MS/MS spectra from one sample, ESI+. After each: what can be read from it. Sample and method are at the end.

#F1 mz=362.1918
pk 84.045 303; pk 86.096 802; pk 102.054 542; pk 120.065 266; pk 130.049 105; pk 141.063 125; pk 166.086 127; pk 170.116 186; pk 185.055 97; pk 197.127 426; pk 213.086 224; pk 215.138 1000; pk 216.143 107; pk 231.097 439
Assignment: Likely formula C15H27N3O7 ([M+H]+, ion C15H28N3O7+). (p = 0.95). Elutes at 37 s.
Assigned peaks: 84.045: C4H6NO+ | 86.096: C5H12N+ | 102.054: C4H8NO2+ | 120.065: C4H10NO3+ | 130.049: C5H8NO3+ | 166.086: C9H12NO2+ | 185.055: C7H9N2O4+ | 197.127: C10H17N2O2+ | 213.086: C9H13N2O4+ | 215.138: C10H19N2O3+ | 231.097: C9H15N2O5+

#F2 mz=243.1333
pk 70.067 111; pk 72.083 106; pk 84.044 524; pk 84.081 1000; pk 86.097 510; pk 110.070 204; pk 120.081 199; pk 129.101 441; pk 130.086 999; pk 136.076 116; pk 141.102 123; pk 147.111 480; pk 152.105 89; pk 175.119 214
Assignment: Ion formula C11H19N2O4+; adduct and structure open. (p = 0.99). Elutes at 38 s.
Assigned peaks: 84.044: C4H6NO+ | 84.081: C5H10N+ | 86.097: C5H12N+ | 129.101: C6H13N2O+ | 130.086: C6H12NO2+ | 136.076: C8H10NO+ | 141.102: C7H13N2O+ | 147.111: C6H15N2O2+ (loss of C5H4O2) | 152.105: C9H14NO+ (loss of C2H5NO3)

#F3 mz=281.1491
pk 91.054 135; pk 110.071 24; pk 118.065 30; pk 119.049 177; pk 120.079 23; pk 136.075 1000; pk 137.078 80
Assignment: Tentative: Tyrosyl-Valine (C14H20N2O4, [M+H]+), CC(C)C(NC(=O)C(N)Cc1ccc(O)cc1)C(=O)O, or a close isomer. Elutes at 40 s.
Assigned peaks: 91.054: C7H7+ | 119.049: C8H7O+ | 136.075: C8H10NO+

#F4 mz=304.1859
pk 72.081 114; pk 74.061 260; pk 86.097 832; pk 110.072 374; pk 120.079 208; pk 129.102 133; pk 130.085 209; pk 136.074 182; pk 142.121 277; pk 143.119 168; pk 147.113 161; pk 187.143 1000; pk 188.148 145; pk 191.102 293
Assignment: Likely formula C13H25N3O5 ([M+H]+, ion C13H26N3O5+). (p = 0.94). Elutes at 41 s.
Assigned peaks: 72.081: C4H10N+ | 86.097: C5H12N+ | 129.102: C6H13N2O+ | 130.085: C6H12NO2+ | 136.074: C8H10NO+ | 142.121: C8H16NO+ | 187.143: C9H19N2O2+ | 191.102: C7H15N2O4+
Chance of each structure for C13H25N3O5 [M+H]+: Ile-Thr-Ala, CCC(C)C(N)C(=O)NC(C(=O)NC(C)C(=O)O)C(C)O: 45% | Leu-Thr-Ala, CC(C)CC(N)C(=O)NC(C(=O)NC(C)C(=O)O)C(C)O: 6% | not listed: 49%

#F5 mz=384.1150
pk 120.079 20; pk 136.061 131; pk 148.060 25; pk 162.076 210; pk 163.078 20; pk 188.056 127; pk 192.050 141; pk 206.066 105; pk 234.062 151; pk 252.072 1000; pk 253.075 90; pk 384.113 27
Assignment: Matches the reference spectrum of S-N6-succinyladenosine. Formula C14H17N5O8, ion [M+H]+, structure O=C(O)CC(Nc1ncnc2c1ncn2C1OC(CO)C(O)C1O)C(=O)O. Elutes at 42 s.
Assigned peaks: 136.061: C5H6N5+ protonated adenine | 162.076: C7H8N5+ | 188.056: C8H6N5O+ | 206.066: C8H8N5O2+ | 252.072: C9H10N5O4+ (piece *n1cnc2c(NC(CC(=O)O)C(=O)O)ncnc21) | 384.113: C14H18N5O8+ precursor

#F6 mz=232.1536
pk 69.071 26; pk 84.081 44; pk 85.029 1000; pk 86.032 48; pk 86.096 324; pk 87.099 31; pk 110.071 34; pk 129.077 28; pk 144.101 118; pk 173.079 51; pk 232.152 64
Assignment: CAR 4:0, C11H21NO4, [M+H]+; acylcarnitine by its class-specific fragments. Branching and the place of the chain on the backbone are not determined. Elutes at 46 s.
Assigned peaks: 84.081: C5H10N+ | 85.029: C4H5O2+ | 86.096: C5H12N+ | 144.101: C7H14NO2+ (loss of C4H8O2) | 232.152: C11H22NO4+ precursor

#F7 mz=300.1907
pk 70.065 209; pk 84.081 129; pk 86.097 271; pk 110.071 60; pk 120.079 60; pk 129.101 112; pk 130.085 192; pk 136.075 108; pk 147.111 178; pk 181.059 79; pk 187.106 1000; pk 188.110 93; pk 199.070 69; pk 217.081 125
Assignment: Likely formula C14H25N3O4 ([M+H]+, ion C14H26N3O4+). (p = 0.93). Elutes at 47 s.
Assigned peaks: 70.065: C4H8N+ | 84.081: C5H10N+ | 86.097: C5H12N+ | 110.071: C5H8N3+ | 129.101: C6H13N2O+ | 130.085: C6H12NO2+ | 136.075: C8H10NO+ | 147.111: C6H15N2O2+ | 187.106: C8H15N2O3+ | 199.070: C8H11N2O4+
Chance of each structure for C14H25N3O4 [M+H]+: Ile-Pro-Ala, CCC(C)C(N)C(=O)N1CCCC1C(=O)NC(C)C(=O)O: 6% | Leu-Pro-Ala, CC(C)CC(N)C(=O)N1CCCC1C(=O)NC(C)C(=O)O: 4% | not listed: 90%

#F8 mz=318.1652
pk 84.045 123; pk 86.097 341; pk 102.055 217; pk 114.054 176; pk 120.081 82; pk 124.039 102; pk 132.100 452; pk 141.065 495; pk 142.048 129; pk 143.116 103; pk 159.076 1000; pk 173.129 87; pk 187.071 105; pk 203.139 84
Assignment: Likely formula C13H23N3O6 ([M+H]+, ion C13H24N3O6+). Likely class: Carboxylic acids and derivatives. (p = 0.97). Elutes at 55 s.
Assigned peaks: 86.097: C5H12N+ | 102.055: C4H8NO2+ | 114.054: C5H8NO2+ | 124.039: C6H6NO2+ | 141.065: C6H9N2O2+ | 143.116: C7H15N2O+ | 159.076: C6H11N2O3+
Chance of each structure for C13H23N3O6 [M+H]+: Gly-Glu-Leu, CC(C)CC(NC(=O)C(CCC(=O)O)NC(=O)CN)C(=O)O: 12% | Gly-Glu-Ile, CCC(C)C(NC(=O)C(CCC(=O)O)NC(=O)CN)C(=O)O: 8% | not listed: 80%

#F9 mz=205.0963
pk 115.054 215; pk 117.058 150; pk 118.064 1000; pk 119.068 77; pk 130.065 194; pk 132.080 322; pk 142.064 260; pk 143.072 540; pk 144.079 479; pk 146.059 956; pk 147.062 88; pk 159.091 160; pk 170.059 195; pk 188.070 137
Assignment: [M+H]+ of Tryptophan (C11H12N2O2); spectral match. NC(Cc1c[nH]c2ccccc12)C(=O)O Stereochemistry is not determined. Elutes at 56 s.
Assigned peaks: 115.054: C9H7+ (loss of C2H6N2O2) | 117.058: C8H7N+• | 118.064: C8H8N+ (piece *c1c[nH]c2ccccc12) | 130.065: C9H8N+ indolylmethyl (quinolinium) | 132.080: C9H10N+ (piece *Cc1c[nH]c2ccccc12) | 142.064: C10H8N+ (loss of CH5NO2) | 143.072: C10H9N+• | 144.079: C10H10N+ (loss of CH3NO2) | 146.059: C9H8NO+ (loss of C2H5NO) | 159.091: C10H11N2+ tryptophan immonium | 170.059: C11H8NO+ (loss of H2O + NH3) | 188.070: C11H10NO2+ (loss of NH3)

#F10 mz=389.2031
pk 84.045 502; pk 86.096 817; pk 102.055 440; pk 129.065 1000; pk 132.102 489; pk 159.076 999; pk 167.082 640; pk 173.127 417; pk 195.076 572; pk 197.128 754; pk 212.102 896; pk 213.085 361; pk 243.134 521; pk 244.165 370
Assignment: Likely formula C16H28N4O7 ([M+H]+, ion C16H29N4O7+). (p = 0.94). Elutes at 57 s.
Assigned peaks: 84.045: C4H6NO+ | 86.096: C5H12N+ | 102.055: C4H8NO2+ | 129.065: C5H9N2O2+ | 132.102: C6H14NO2+ | 159.076: C6H11N2O3+ | 173.127: C8H17N2O2+ | 195.076: C9H11N2O3+ | 197.128: C10H17N2O2+ | 212.102: C9H14N3O3+ | 213.085: C9H13N2O4+ | 243.134: C11H19N2O4+ | 244.165: C11H22N3O3+
Chance of each structure for C16H28N4O7 [M+H]+: Glu-Gln-Leu, CC(C)CC(NC(=O)C(CCC(N)=O)NC(=O)C(N)CCC(=O)O)C(=O)O: 8% | Glu-Gln-Ile, CCC(C)C(NC(=O)C(CCC(N)=O)NC(=O)C(N)CCC(=O)O)C(=O)O: 3% | Gln-Glu-Ile, CCC(C)C(NC(=O)C(CCC(=O)O)NC(=O)C(N)CCC(N)=O)C(=O)O: 3% | not listed: 86%

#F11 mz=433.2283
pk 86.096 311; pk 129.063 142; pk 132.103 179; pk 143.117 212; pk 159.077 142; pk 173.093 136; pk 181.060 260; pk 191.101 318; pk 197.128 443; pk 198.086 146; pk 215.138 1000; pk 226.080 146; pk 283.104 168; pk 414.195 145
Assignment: Likely formula C18H32N4O8 ([M+H]+, ion C18H33N4O8+). (p = 0.92). Elutes at 64 s.
Assigned peaks: 86.096: C5H12N+ | 143.117: C7H15N2O+ | 159.077: C9H9N3+• | 181.060: C8H9N2O3+ | 191.101: C7H15N2O4+ | 198.086: C8H12N3O3+ | 215.138: C10H19N2O3+ | 226.080: C9H12N3O4+ | 283.104: C13H17NO6+•

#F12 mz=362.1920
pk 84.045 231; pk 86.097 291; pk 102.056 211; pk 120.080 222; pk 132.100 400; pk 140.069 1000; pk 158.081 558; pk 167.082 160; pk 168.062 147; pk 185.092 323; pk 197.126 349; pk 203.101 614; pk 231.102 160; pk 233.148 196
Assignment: Likely formula C15H27N3O7 ([M+H]+, ion C15H28N3O7+). (p = 0.93). Elutes at 68 s.
Assigned peaks: 84.045: C4H6NO+ | 140.069: C7H10NO2+ | 158.081: C7H12NO3+ | 185.092: C8H13N2O3+ | 203.101: C8H15N2O4+ | 233.148: C10H21N2O4+
Chance of each structure for C15H27N3O7 [M+H]+: Thr-Glu-Leu, CC(C)CC(NC(=O)C(CCC(=O)O)NC(=O)C(N)C(C)O)C(=O)O: 16% | Thr-Glu-Ile, CCC(C)C(NC(=O)C(CCC(=O)O)NC(=O)C(N)C(C)O)C(=O)O: 14% | not listed: 70%

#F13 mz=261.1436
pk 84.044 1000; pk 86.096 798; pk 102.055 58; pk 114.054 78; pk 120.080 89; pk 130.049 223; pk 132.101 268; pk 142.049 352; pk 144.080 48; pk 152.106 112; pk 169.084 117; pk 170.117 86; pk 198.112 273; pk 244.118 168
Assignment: [M+H]+ of C11H20N2O5: gamma-Glutamylleucine, CC(C)CC(NC(=O)CCC(N)C(=O)O)C(=O)O, or an isomer much like it. Likely class: Carboxylic acids and derivatives. (p = 0.91). Elutes at 71 s.
Assigned peaks: 84.044: C4H6NO+ | 86.096: C5H12N+ | 102.055: C4H8NO2+ | 114.054: C5H8NO2+ | 130.049: C5H8NO3+ | 132.101: C6H14NO2+ | 142.049: C6H8NO3+ | 144.080: C10H10N+ | 152.106: C9H14NO+ | 169.084: C9H13O3+ (loss of C2H8N2O2) | 170.117: C9H16NO2+ (loss of C2H5NO3) | 198.112: C10H16NO3+ (loss of CH5NO2) | 244.118: C11H18NO5+ (loss of NH3)
Chance of each structure for C11H20N2O5 [M+H]+: gamma-Glutamylleucine, CC(C)CC(NC(=O)CCC(N)C(=O)O)C(=O)O: 47% | gamma-Glu-Ile, CCC(C)C(NC(=O)CCC(N)C(=O)O)C(=O)O: 5% | CC(C)CC(NC(CCC(N)=O)C(=O)O)C(=O)O: 4% | Glu-Leu, CC(C)CC(NC(=O)C(N)CCC(=O)O)C(=O)O: 3% | not listed: 41%

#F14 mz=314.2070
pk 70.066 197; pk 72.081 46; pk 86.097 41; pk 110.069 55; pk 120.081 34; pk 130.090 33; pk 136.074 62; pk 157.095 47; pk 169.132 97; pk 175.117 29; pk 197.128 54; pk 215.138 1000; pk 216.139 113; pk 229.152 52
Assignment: Likely formula C15H27N3O4 ([M+H]+, ion C15H28N3O4+). (p = 0.99). Elutes at 85 s.
Assigned peaks: 72.081: C4H10N+ | 136.074: C8H10NO+ | 169.132: C9H17N2O+ | 197.128: C10H17N2O2+ | 215.138: C10H19N2O3+ (loss of C5H9NO)
Chance of each structure for C15H27N3O4 [M+H]+: Val-Pro-Val, CC(C)C(N)C(=O)N1CCCC1C(=O)NC(C(=O)O)C(C)C: 22% | Pro-Val-Val, CC(C)C(NC(=O)C(NC(=O)C1CCCN1)C(C)C)C(=O)O: 6% | not listed: 72%

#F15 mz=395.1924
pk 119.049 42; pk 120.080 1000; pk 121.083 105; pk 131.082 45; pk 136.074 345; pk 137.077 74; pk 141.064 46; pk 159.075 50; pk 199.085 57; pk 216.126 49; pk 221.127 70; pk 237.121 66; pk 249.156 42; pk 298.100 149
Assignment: Likely formula C18H26N4O6 ([M+H]+, ion C18H27N4O6+). Likely class: Polypeptides. (p = 0.95). Elutes at 88 s.
Assigned peaks: 119.049: C8H7O+ | 136.074: C6H8N4+• | 141.064: C6H9N2O2+ | 159.075: C6H11N2O3+ | 199.085: C12H11N2O+ | 221.127: C12H17N2O2+
Chance of each structure for C18H26N4O6 [M+H]+: CC(NC(=O)C(Cc1ccccc1)NC(=O)C(NC(=O)CN)C(C)O)C(=O)O (in silico): 20% | not listed: 80%

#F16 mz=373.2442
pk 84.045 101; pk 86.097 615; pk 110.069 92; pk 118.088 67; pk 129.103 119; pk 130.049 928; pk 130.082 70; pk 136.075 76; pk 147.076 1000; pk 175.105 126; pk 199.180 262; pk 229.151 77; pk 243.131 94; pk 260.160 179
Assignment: Ion formula C17H33N4O5+; adduct and structure open. Another ion of the same compound would help confirm this. (p = 0.97). Elutes at 89 s.
Assigned peaks: 84.045: C4H6NO+ | 86.097: C5H12N+ | 130.049: C5H8NO3+ | 136.075: C8H10NO+ | 147.076: C5H11N2O3+ | 199.180: C11H23N2O+

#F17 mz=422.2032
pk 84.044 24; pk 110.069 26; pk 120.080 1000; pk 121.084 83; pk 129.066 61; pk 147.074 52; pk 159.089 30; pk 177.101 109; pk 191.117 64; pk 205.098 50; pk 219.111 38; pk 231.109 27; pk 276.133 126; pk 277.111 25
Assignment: Likely formula C19H27N5O6 ([M+H]+, ion C19H28N5O6+). Likely class: Polypeptides. (p = 0.97). Elutes at 90 s.
Assigned peaks: 129.066: C5H9N2O2+ | 177.101: C10H13N2O+ | 191.117: C11H15N2O+ | 276.133: C14H18N3O3+

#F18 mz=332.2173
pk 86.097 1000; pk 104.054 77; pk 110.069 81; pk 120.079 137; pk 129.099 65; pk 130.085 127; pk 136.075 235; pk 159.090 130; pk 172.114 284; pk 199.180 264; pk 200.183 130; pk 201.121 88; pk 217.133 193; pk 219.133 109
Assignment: Likely formula C15H29N3O5 ([M+H]+, ion C15H30N3O5+). (p = 0.95). Elutes at 92 s.
Assigned peaks: 86.097: C5H12N+ | 130.085: C6H12NO2+ | 136.075: C8H10NO+ | 159.090: C10H11N2+ | 199.180: C11H23N2O+ | 217.133: C13H17N2O+ | 219.133: C9H19N2O4+

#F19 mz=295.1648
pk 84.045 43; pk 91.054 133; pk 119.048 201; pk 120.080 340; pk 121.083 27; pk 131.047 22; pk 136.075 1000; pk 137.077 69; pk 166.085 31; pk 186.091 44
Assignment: C15H22N2O4, seen as [M+H]+. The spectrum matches H-Tyr-Leu-OH, CC(C)CC(NC(=O)C(N)Cc1ccc(O)cc1)C(=O)O (MSI level 2). Stereochemistry is not determined. Belongs to Carboxylic acids and derivatives. Elutes at 94 s.
Assigned peaks: 84.045: C4H6NO+ | 91.054: C7H7+ | 119.048: C8H7O+ | 136.075: C8H10NO+ | 166.085: C9H12NO2+

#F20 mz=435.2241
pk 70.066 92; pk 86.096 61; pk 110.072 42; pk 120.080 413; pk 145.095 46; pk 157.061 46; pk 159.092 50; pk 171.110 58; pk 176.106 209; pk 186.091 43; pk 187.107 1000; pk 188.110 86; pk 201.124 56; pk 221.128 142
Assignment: Likely formula C21H30N4O6 ([M+H]+, ion C21H31N4O6+). (p = 0.98). Elutes at 107 s.
Assigned peaks: 86.096: C5H12N+ | 157.061: C6H9N2O3+ | 176.106: C11H14NO+ | 186.091: C12H12NO+ | 187.107: C8H15N2O3+
Chance of each structure for C21H30N4O6 [M+H]+: CC(NC(=O)C1CCCN1C(=O)C(NC(=O)C(N)Cc1ccccc1)C(C)O)C(=O)O (in silico): 21% | not listed: 79%

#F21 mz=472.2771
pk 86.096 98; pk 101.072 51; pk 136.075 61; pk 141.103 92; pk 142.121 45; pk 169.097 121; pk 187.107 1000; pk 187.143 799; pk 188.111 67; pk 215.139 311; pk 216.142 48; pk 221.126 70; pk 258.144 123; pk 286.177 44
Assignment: Likely formula C21H37N5O7 ([M+H]+, ion C21H38N5O7+). Likely class: Polypeptides. (p = 0.95). Elutes at 107 s.
Assigned peaks: 86.096: C5H12N+ | 136.075: C8H10NO+ | 169.097: C8H13N2O2+ | 187.107: C8H15N2O3+ | 187.143: C9H19N2O2+ | 258.144: C11H20N3O4+
Chance of each structure for C21H37N5O7 [M+H]+: CC(C)CC(NC(=O)C(N)C(C)O)C(=O)NC(C)C(=O)N1CCCC1C(=O)NC(C)C(=O)O (in silico): 17% | not listed: 83%

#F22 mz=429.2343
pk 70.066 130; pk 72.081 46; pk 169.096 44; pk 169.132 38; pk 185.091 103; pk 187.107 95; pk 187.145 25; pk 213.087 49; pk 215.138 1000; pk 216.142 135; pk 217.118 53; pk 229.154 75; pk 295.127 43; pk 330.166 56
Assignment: Likely formula C19H32N4O7 ([M+H]+, ion C19H33N4O7+). Likely class: Polypeptides. (p = 1.00). Elutes at 110 s.
Assigned peaks: 169.096: C8H13N2O2+ | 185.091: C8H13N2O3+ | 187.107: C8H15N2O3+ | 215.138: C10H19N2O3+ | 229.154: C11H21N2O3+ | 295.127: C14H19N2O5+
Chance of each structure for C19H32N4O7 [M+H]+: CC(C)C(N)C(=O)NC(CC(=O)O)C(=O)N1CCCC1C(=O)NC(C(=O)O)C(C)C (in silico): 16% | not listed: 84%

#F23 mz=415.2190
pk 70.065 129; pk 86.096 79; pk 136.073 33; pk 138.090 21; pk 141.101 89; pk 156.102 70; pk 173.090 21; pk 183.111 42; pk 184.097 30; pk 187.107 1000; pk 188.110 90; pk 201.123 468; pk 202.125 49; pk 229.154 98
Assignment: Likely formula C18H30N4O7 ([M+H]+, ion C18H31N4O7+). Likely class: Polypeptides. (p = 0.99). Elutes at 120 s.
Assigned peaks: 70.065: C4H8N+ | 86.096: C5H12N+ | 141.101: C7H13N2O+ | 156.102: C8H14NO2+ | 183.111: C9H15N2O2+ | 187.107: C8H15N2O3+ | 201.123: C9H17N2O3+ | 229.154: C11H21N2O3+
Chance of each structure for C18H30N4O7 [M+H]+: CCC(C)C(NC(=O)C(N)CC(=O)O)C(=O)N1CCCC1C(=O)NC(C)C(=O)O (in silico): 8% | CC(C)CC(NC(=O)C(N)CC(=O)O)C(=O)N1CCCC1C(=O)NC(C)C(=O)O (in silico): 4% | not listed: 88%

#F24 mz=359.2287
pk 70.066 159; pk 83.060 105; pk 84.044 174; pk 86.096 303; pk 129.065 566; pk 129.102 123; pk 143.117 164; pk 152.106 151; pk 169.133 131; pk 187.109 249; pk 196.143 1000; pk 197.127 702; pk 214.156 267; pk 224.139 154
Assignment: Likely formula C16H30N4O5 ([M+H]+, ion C16H31N4O5+). (p = 0.96). Elutes at 122 s.
Assigned peaks: 83.060: C4H7N2+ | 84.044: C4H6NO+ | 86.096: C5H12N+ | 129.065: C5H9N2O2+ | 129.102: C6H13N2O+ | 143.117: C7H15N2O+ | 152.106: C9H14NO+ | 169.133: C9H17N2O+ | 187.109: C11H13N3+• | 196.143: C10H18N3O+ | 197.127: C10H17N2O2+ | 224.139: C11H18N3O2+

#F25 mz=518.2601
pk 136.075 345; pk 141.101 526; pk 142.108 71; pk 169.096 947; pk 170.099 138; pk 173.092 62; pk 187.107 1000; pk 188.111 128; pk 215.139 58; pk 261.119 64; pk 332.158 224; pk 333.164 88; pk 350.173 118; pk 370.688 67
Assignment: Likely formula C25H35N5O7 ([M+H]+, ion C25H36N5O7+). Likely class: Polypeptides. (p = 0.93). Elutes at 130 s.
Assigned peaks: 136.075: C8H10NO+ | 141.101: C7H13N2O+ | 142.108: C5H12N5+ | 169.096: C8H13N2O2+ | 187.107: C8H15N2O3+ | 215.139: C10H19N2O3+ | 332.158: C17H22N3O4+ | 350.173: C22H24NO3+
Chance of each structure for C25H35N5O7 [M+H]+: CC(N)C(=O)N1CCCC1C(=O)NC(Cc1ccc(O)cc1)C(=O)N1CCCC1C(=O)NC(C)C(=O)O (in silico): 8% | CC(NC(=O)C1CCCN1C(=O)C(C)NC(=O)C1CCCN1C(=O)C(N)Cc1ccc(O)cc1)C(=O)O (in silico): 3% | not listed: 89%

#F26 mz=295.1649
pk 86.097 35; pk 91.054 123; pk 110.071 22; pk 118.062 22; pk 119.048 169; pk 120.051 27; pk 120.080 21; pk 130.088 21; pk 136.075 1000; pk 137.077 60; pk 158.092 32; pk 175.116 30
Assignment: [M+H]+, C15H22N2O4, CC(C)CC(NC(=O)C(N)Cc1ccc(O)cc1)C(=O)O, H-Tyr-Leu-OH [level 2] Could also be H-Tyr-Ile-OH (CCC(C)C(NC(=O)C(N)Cc1ccc(O)cc1)C(=O)O). Elutes at 133 s.
Assigned peaks: 86.097: C5H12N+ | 91.054: C7H7+ | 119.048: C8H7O+ | 136.075: C8H10NO+

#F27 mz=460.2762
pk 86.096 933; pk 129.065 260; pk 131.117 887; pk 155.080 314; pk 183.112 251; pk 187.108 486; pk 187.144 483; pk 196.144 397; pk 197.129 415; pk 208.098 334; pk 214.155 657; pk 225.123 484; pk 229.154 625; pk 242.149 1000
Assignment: Likely formula C20H37N5O7 ([M+H]+, ion C20H38N5O7+). (p = 0.95). Elutes at 136 s.
Assigned peaks: 86.096: C5H12N+ | 129.065: C5H9N2O2+ | 131.117: C6H15N2O+ | 155.080: C7H11N2O2+ | 183.112: C9H15N2O2+ | 187.144: C9H19N2O2+ | 196.144: C10H18N3O+ | 208.098: C14H12N2+• | 214.155: C10H20N3O2+ | 225.123: C11H17N2O3+ | 229.154: C11H21N2O3+ | 242.149: C11H20N3O3+

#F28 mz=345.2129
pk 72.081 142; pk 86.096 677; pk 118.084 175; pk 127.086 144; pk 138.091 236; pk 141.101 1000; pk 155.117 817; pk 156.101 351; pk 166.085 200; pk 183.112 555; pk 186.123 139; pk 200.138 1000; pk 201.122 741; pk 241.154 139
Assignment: Likely formula C15H28N4O5 ([M+H]+, ion C15H29N4O5+). (p = 0.96). Elutes at 146 s.
Assigned peaks: 72.081: C4H10N+ | 86.096: C5H12N+ | 127.086: C6H11N2O+ | 138.091: C8H12NO+ | 141.101: C7H13N2O+ | 155.117: C8H15N2O+ | 156.101: C8H14NO2+ | 166.085: C9H12NO2+ | 183.112: C9H15N2O2+ | 186.123: C8H16N3O2+ | 200.138: C9H18N3O2+ | 201.122: C9H17N2O3+ | 241.154: C12H21N2O3+
Chance of each structure for C15H28N4O5 [M+H]+: Asn-Leu-Val, CC(C)CC(NC(=O)C(N)CC(N)=O)C(=O)NC(C(=O)O)C(C)C: 15% | Asn-Ile-Val, CCC(C)C(NC(=O)C(N)CC(N)=O)C(=O)NC(C(=O)O)C(C)C: 11% | not listed: 74%

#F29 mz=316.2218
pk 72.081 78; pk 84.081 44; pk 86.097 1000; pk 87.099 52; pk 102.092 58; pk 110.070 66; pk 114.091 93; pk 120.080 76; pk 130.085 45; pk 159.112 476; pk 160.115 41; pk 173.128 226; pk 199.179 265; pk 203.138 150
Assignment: Likely formula C15H29N3O4 ([M+H]+, ion C15H30N3O4+). (p = 0.96). Elutes at 146 s.
Assigned peaks: 84.081: C5H10N+ | 86.097: C5H12N+ | 102.092: C5H12NO+ | 110.070: C5H8N3+ | 114.091: C6H12NO+ | 130.085: C6H12NO2+ | 159.112: C7H15N2O2+ | 173.128: C8H17N2O2+ | 199.179: C11H23N2O+ | 203.138: C9H19N2O3+

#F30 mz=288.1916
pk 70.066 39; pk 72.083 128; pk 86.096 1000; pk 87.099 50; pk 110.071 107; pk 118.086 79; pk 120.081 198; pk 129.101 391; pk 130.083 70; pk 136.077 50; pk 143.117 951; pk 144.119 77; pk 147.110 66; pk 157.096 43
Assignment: Likely formula C13H25N3O4 ([M+H]+, ion C13H26N3O4+). (p = 0.98). Elutes at 148 s.
Assigned peaks: 86.096: C5H12N+ | 110.071: C5H8N3+ | 118.086: C5H12NO2+ | 129.101: C6H13N2O+ | 143.117: C7H15N2O+ | 157.096: C7H13N2O2+
Chance of each structure for C13H25N3O4 [M+H]+: Gly-Ile-Val, CCC(C)C(NC(=O)CN)C(=O)NC(C(=O)O)C(C)C: 8% | Gly-Leu-Val, CC(C)CC(NC(=O)CN)C(=O)NC(C(=O)O)C(C)C: 5% | Leu-Gly-Val, CC(C)CC(N)C(=O)NCC(=O)NC(C(=O)O)C(C)C: 4% | not listed: 83%

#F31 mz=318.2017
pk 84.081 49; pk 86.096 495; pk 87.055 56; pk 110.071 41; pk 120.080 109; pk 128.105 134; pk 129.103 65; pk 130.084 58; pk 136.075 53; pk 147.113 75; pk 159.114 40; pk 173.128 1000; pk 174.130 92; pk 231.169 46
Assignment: Likely formula C14H27N3O5 ([M+H]+, ion C14H28N3O5+). Likely class: Carboxylic acids and derivatives. (p = 0.96). Elutes at 148 s.
Assigned peaks: 86.096: C5H12N+ | 87.055: C3H7N2O+ | 110.071: C5H8N3+ | 128.105: C7H14NO+ | 136.075: C8H10NO+ | 147.113: C6H15N2O2+ | 173.128: C8H17N2O2+ | 231.169: C11H23N2O3+ (loss of C3H5NO2)
Chance of each structure for C14H27N3O5 [M+H]+: Ser-Leu-Val, CC(C)CC(NC(=O)C(N)CO)C(=O)NC(C(=O)O)C(C)C: 19% | Ser-Ile-Val, CCC(C)C(NC(=O)C(N)CO)C(=O)NC(C(=O)O)C(C)C: 11% | not listed: 70%

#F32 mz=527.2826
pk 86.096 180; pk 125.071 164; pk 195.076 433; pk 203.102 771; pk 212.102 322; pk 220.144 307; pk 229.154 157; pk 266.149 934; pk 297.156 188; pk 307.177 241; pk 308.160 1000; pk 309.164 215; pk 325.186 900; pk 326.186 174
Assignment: Likely formula C23H38N6O8 ([M+H]+, ion C23H39N6O8+). (p = 0.91). Elutes at 149 s.
Assigned peaks: 86.096: C5H12N+ | 212.102: C9H14N3O3+ | 220.144: C12H18N3O+ | 229.154: C11H21N2O3+ | 266.149: C13H20N3O3+ | 297.156: C15H23NO5+• | 307.177: C17H25NO4+• | 308.160: C17H24O5+•
Chance of each structure for C23H38N6O8 [M+H]+: CC(C)CC(NC(=O)C1CCCN1C(=O)C(N)CC(N)=O)C(=O)N1CCCC1C(=O)NC(CO)C(=O)O (in silico): 7% | CCC(C)C(NC(=O)C1CCCN1C(=O)C(N)CC(N)=O)C(=O)N1CCCC1C(=O)NC(CO)C(=O)O (in silico): 4% | not listed: 89%

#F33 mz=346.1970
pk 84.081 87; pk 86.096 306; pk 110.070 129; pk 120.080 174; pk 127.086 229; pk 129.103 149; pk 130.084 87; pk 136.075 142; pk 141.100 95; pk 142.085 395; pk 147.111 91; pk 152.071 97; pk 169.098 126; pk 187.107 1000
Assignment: Likely formula C15H27N3O6 ([M+H]+, ion C15H28N3O6+). (p = 0.96). Elutes at 150 s.
Assigned peaks: 86.096: C5H12N+ | 110.070: C5H8N3+ | 127.086: C6H11N2O+ | 136.075: C8H10NO+ | 142.085: C7H12NO2+ | 187.107: C8H15N2O3+

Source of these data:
Organism or sample type: Mus musculus
MS platform: impact
Method: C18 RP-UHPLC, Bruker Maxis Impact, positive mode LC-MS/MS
Tags: GNPS, Metabolomics, mus musculus
